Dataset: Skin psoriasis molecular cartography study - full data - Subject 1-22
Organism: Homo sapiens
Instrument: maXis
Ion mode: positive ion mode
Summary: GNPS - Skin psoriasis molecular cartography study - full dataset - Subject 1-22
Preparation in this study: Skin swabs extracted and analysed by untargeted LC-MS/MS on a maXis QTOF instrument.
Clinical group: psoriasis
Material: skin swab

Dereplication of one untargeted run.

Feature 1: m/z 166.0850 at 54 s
103.053 3
120.081 82 C8H10N+ (loss of CH2O2)
121.084 6
131.047 2
149.059 3 C9H9O2+ (loss of NH3)
166.086 100 C9H12NO2+ (precursor)
Annotation: Ion formula C9H12NO2+; adduct and structure open. Class: Carboxylic acids and derivatives. Confidence 1.00.

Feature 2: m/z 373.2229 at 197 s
89.046 9
95.089 9
109.099 9
135.117 7 C10H15+
137.091 9
169.042 8
176.154 14
177.011 9
179.076 5
193.157 47
211.170 100 C13H23O2+
213.169 12
221.117 10
242.026 7
249.140 9
303.182 7 C15H27O6+ (loss of C4H6O)
345.115 10
363.944 8
367.028 9
371.077 8
371.122 6
371.213 6
Annotation: C19H33O7+; most likely C19H32O7 as [M+H]+. No structure assigned. Class: Fatty Acyls. Confidence 0.95.
Possible structures for C19H32O7 [M+H]+ (probability): Megastigm-5-en-4-one 9-glucoside, CC1=C(CCC(C)OC2OC(CO)C(O)C(O)C2O)C(C)(C)CCC1=O 0.05; CC1=CC(=O)CC(C)(C)C1CCC(C)OC1OC(CO)C(O)C(O)C1O 0.05; other 0.90

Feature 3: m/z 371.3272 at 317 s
268.264 100 C17H34NO+
269.267 16
371.328 24 C21H43N2O3+ (precursor)
Annotation: Ion formula C21H43N2O3+; adduct and structure open. Confidence 0.99.

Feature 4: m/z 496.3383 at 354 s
104.097 9
104.111 11
133.099 13
145.101 15 C11H13+
164.986 12
184.072 81 C5H15NO4P+
207.089 9 C11H13NO3+•
225.152 7
237.152 13 C17H19N+•
243.162 8 C16H21NO+•
309.095 6
313.276 8
325.274 7 C20H37O3+
395.132 8
399.335 6
403.277 11
413.167 15
431.162 11
443.219 6
478.325 7 C24H49NO6P+ (loss of H2O)
479.360 8
496.340 100 C24H51NO7P+ (precursor)
Annotation: Ion formula C24H51NO7P+; adduct and structure open. Class: Glycerophospholipids. Confidence 0.99.

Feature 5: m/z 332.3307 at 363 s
93.068 2
119.085 10 C9H11+
121.097 2
193.946 1
212.236 9 C14H30N+
213.240 2
279.218 2
295.199 1
330.258 2
330.657 2
332.330 100 C23H42N+ (precursor)
Annotation: Ion formula C23H42N+; adduct and structure open. Class: Benzene and substituted derivatives. Confidence 0.97.
Possible structures (probability): dodecyl-[(3-ethylphenyl)methyl]-dimethylazanium, CCCCCCCCCCCC[N+](C)(C)Cc1cccc(CC)c1 as [M]+ 0.26; dodecyl-[(4-ethylphenyl)methyl]-dimethylazanium, CCCCCCCCCCCC[N+](C)(C)Cc1ccc(CC)cc1 as [M]+ 0.22; N-[(4-ethylphenyl)methyl]-N-heptylheptan-1-amine, CCCCCCCN(CCCCCCC)Cc1ccc(CC)cc1 as [M+H]+ 0.04; dodecyl-[(2-ethylphenyl)methyl]-dimethylazanium, CCCCCCCCCCCC[N+](C)(C)Cc1ccccc1CC as [M]+ 0.04; other 0.44

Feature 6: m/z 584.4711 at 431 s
89.059 7 C4H9O2+
117.093 2
125.031 2
131.067 2
133.087 16 C6H13O3+
177.110 9
196.127 2
197.229 2
221.140 5 C13H19NO2+•
241.266 3
283.175 5 C12H27O7+
285.280 2 C18H37O2+
301.171 2
309.198 2
315.218 1 C17H31O5+
371.231 4
442.275 1
529.258 1
567.448 25 C30H63O9+ (loss of NH3)
568.445 10 C29H62NO9+ (loss of CH4)
569.450 3
584.475 100 C30H66NO9+ (precursor)
Annotation: Ion formula C30H66NO9+; adduct and structure open. Class: Organooxygen compounds. Confidence 0.96.

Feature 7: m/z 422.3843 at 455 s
85.101 11 C6H13+
133.088 23
151.099 15
157.100 4
164.115 6
195.121 35 C8H19O5+
196.136 7
216.187 8
243.964 5
405.357 100 C23H49O5+ (loss of NH3)
405.660 4
406.361 28
407.357 13
411.809 3
Annotation: C23H52NO5+; most likely C23H48O5 as [M+NH4]+. No structure assigned. Class: Organooxygen compounds. Confidence 0.96.
Possible structures for C23H48O5 [M+NH4]+ (probability): 2-[2-[2-(2-pentadecoxyethoxy)ethoxy]ethoxy]ethanol, CCCCCCCCCCCCCCCOCCOCCOCCOCCO 0.46; CC(C)CCCC(C)CCCC(C)CCOCCOCCOCCOCCO 0.03; other 0.51

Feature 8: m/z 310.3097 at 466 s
135.041 5
195.176 12
230.137 14
247.240 20 C18H31+ (loss of C2H9NO)
266.953 5
275.273 12 C20H35+ (loss of H2O + NH3)
278.893 5
293.284 44 C20H37O+ (loss of NH3)
310.311 100 C20H40NO+ (precursor)
Annotation: Ion formula C20H40NO+; adduct and structure open. Confidence 0.96.
